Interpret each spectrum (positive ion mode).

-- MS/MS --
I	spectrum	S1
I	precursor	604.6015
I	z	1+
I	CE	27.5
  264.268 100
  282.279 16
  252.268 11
Fragments are those of a ceramide. Mass fits Cer 18:1;O2/22:0, C40H79NO3, as [M+H-H2O]+. Double-bond positions are not determined. Retention time: 1350 s.
Assigned peaks: 252.268: C17H34N+ | 264.268: C18H34N+ | 282.279: C18H36NO+

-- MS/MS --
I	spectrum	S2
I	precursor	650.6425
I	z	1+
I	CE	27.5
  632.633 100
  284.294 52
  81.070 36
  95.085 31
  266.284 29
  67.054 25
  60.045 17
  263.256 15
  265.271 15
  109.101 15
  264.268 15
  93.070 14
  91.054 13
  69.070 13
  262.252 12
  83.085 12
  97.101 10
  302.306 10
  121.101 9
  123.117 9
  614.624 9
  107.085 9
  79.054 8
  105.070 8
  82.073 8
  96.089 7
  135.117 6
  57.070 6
Composition C42H84NO3+; not identified further. Class: Sphingolipids. Retention time: 1350 s.
Assigned peaks: 57.070: C4H9+ | 60.045: C2H6NO+ | 67.054: C5H7+ | 69.070: C5H9+ | 79.054: C6H7+ | 81.070: C6H9+ | 83.085: C6H11+ | 91.054: C7H7+ | 93.070: C7H9+ | 95.085: C7H11+ | 97.101: C7H13+ | 105.070: C8H9+ | 107.085: C8H11+ | 109.101: C8H13+ | 121.101: C9H13+ | 123.117: C9H15+ | 135.117: C10H15+ | 262.252: C18H32N+ | 264.268: C18H34N+ | 266.284: C18H36N+ | 284.294: C18H38NO+ | 302.306: C18H40NO2+ | 614.624: C42H80NO+ (loss of 2 H2O) | 632.633: C42H82NO2+ (loss of H2O)

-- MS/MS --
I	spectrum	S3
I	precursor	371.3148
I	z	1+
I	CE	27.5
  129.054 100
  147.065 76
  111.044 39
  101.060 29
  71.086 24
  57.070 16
Putatively Di(2-ethylhexyl) adipate (C22H42O4, [M+H]+): CCCCC(CC)COC(=O)CCCCC(=O)OCC(CC)CCCC Regioisomers cannot be ruled out by MS2. Belongs to Fatty Acyls. Retention time: 1350 s.
Assigned peaks: 57.070: C4H9+ (*CCCC) | 71.086: C5H11+ | 101.060: C5H9O2+ | 111.044: C6H7O2+ | 129.054: C6H9O3+ | 147.065: C6H11O4+

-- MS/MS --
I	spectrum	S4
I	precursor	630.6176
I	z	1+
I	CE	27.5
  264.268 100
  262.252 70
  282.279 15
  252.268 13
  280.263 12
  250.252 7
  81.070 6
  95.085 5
[M+H-H2O]+ of Cer 42:2;O2, C42H81NO3 (rule-based lipid annotation). Sum composition; the individual chains are not resolved. Retention time: 1351 s.
Assigned peaks: 81.070: C6H9+ | 95.085: C7H11+ | 250.252: C17H32N+ | 252.268: C17H34N+ | 262.252: C18H32N+ | 264.268: C18H34N+ | 280.263: C18H34NO+ | 282.279: C18H36NO+

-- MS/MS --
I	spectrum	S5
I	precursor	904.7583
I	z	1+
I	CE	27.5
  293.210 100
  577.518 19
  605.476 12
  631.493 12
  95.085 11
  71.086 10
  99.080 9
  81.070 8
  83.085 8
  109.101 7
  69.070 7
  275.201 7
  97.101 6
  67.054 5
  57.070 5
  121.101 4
C55H102NO8+; most likely C55H98O8 as [M+NH4]+. No structure assigned. Class: Glycerolipids. Retention time: 1351 s.
Assigned peaks: 57.070: C4H9+ | 67.054: C5H7+ | 69.070: C5H9+ | 71.086: C5H11+ | 81.070: C6H9+ | 83.085: C6H11+ | 95.085: C7H11+ | 97.101: C7H13+ | 99.080: C6H11O+ | 109.101: C8H13+ | 121.101: C9H13+ | 275.201: C18H27O2+ | 293.210: C18H29O3+ | 577.518: C37H69O4+ | 605.476: C37H65O6+ | 631.493: C39H67O6+

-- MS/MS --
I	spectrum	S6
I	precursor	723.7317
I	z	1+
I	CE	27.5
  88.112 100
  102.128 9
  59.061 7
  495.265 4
Ion C46H95N2O3+; neutral C46H94N2O3, RDBE 1; structure open. Retention time: 1351 s.
Assigned peaks: 59.061: C2H7N2+ | 88.112: C5H14N+ | 102.128: C6H16N+

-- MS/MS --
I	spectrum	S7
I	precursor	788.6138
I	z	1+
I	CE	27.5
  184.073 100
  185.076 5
Fragments are those of a phosphatidylcholine. Mass fits PC 36:1, C44H86NO8P, as [M+H]+. Sum composition; the individual chains are not resolved. Retention time: 1352 s.

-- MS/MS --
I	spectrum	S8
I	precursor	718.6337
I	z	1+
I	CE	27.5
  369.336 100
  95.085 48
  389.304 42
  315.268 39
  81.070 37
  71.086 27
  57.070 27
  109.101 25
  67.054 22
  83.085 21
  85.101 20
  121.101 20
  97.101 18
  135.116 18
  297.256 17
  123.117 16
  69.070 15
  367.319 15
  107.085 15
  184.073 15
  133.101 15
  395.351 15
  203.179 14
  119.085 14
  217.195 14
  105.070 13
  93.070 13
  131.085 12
Lipid: DG 20:0_22:4 (C45H80O5, [M+NH4]+). Retention time: 1352 s.
Assigned peaks: 57.070: C4H9+ | 67.054: C5H7+ | 69.070: C5H9+ | 71.086: C5H11+ | 81.070: C6H9+ | 83.085: C6H11+ | 85.101: C6H13+ | 93.070: C7H9+ | 95.085: C7H11+ | 97.101: C7H13+ | 105.070: C8H9+ | 107.085: C8H11+ | 109.101: C8H13+ | 119.085: C9H11+ | 121.101: C9H13+ | 123.117: C9H15+ | 131.085: C10H11+ | 133.101: C10H13+ | 135.116: C10H15+ | 203.179: C15H23+ | 217.195: C16H25+ | 315.268: C22H35O+ | 369.336: C23H45O3+ | 389.304: C25H41O3+ | 395.351: C25H47O3+

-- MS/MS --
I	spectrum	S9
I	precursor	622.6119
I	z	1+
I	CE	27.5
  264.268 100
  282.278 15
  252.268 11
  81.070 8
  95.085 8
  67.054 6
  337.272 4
Level 3: Cer 18:1;O2/22:0 | C40H79NO3 | [M+H]+. Retention time: 1354 s.
Assigned peaks: 67.054: C5H7+ | 81.070: C6H9+ | 95.085: C7H11+ | 252.268: C17H34N+ | 264.268: C18H34N+ | 282.278: C18H36NO+ | 337.272: C21H37O3+

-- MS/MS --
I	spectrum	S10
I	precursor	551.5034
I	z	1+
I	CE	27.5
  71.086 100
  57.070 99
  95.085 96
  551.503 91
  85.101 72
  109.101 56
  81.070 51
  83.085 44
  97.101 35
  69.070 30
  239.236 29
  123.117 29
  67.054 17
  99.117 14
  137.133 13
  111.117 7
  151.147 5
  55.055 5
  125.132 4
Composition C35H67O4+; not identified further. Class: Glycerolipids. Retention time: 1356 s.
Assigned peaks: 55.055: C4H7+ | 57.070: C4H9+ | 67.054: C5H7+ | 69.070: C5H9+ | 71.086: C5H11+ | 81.070: C6H9+ | 83.085: C6H11+ | 85.101: C6H13+ | 95.085: C7H11+ | 97.101: C7H13+ | 99.117: C7H15+ | 109.101: C8H13+ | 111.117: C8H15+ | 123.117: C9H15+ | 125.132: C9H17+ | 137.133: C10H17+ | 151.147: C11H19+ | 239.236: C16H31O+ | 551.503: C35H67O4+ precursor

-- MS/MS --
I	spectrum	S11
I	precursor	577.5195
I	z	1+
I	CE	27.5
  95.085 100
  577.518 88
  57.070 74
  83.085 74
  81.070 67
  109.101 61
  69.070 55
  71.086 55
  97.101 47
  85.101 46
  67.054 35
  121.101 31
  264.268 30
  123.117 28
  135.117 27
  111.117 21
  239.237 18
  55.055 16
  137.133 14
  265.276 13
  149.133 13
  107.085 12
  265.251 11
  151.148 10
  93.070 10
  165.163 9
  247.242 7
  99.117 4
Composition C37H69O4+; not identified further. Class: Glycerolipids. Retention time: 1356 s.
Assigned peaks: 55.055: C4H7+ | 57.070: C4H9+ | 67.054: C5H7+ | 69.070: C5H9+ | 71.086: C5H11+ | 81.070: C6H9+ | 83.085: C6H11+ | 85.101: C6H13+ | 93.070: C7H9+ | 95.085: C7H11+ | 97.101: C7H13+ | 99.117: C7H15+ | 107.085: C8H11+ | 109.101: C8H13+ | 111.117: C8H15+ | 121.101: C9H13+ | 123.117: C9H15+ | 135.117: C10H15+ | 137.133: C10H17+ | 149.133: C11H17+ | 151.148: C11H19+ | 165.163: C12H21+ | 239.237: C16H31O+ | 247.242: C18H31+ | 577.518: C37H69O4+ precursor

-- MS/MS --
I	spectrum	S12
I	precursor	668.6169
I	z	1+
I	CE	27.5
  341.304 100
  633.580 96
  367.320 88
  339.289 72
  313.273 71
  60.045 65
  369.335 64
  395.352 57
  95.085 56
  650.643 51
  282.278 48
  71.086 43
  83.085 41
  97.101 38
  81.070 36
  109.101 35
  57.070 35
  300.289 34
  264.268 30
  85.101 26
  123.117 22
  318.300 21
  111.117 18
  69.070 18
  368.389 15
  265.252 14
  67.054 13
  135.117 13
Composition C41H82NO5+; not identified further. Class: Glycerolipids. Retention time: 1357 s.
Assigned peaks: 57.070: C4H9+ | 67.054: C5H7+ | 69.070: C5H9+ | 71.086: C5H11+ | 81.070: C6H9+ | 83.085: C6H11+ | 85.101: C6H13+ | 95.085: C7H11+ | 97.101: C7H13+ | 109.101: C8H13+ | 111.117: C8H15+ | 123.117: C9H15+ | 135.117: C10H15+ | 264.268: C18H34N+ | 265.252: C18H33O+ | 282.278: C18H36NO+ | 300.289: C18H38NO2+ | 313.273: C19H37O3+ | 318.300: C18H40NO3+ | 339.289: C21H39O3+ | 341.304: C21H41O3+ | 367.320: C23H43O3+ | 368.389: C24H50NO+ | 369.335: C23H45O3+ | 395.352: C25H47O3+ | 633.580: C41H77O4+ (loss of H2O + NH3)

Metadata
Mass spectrometer: Thermo Q Exactive Orbitrap
Run type: pooled QC
Method: positive mode
Sample: treatment: Control Diet; material: Heart; genotype: WT; sample source: Heart
Study: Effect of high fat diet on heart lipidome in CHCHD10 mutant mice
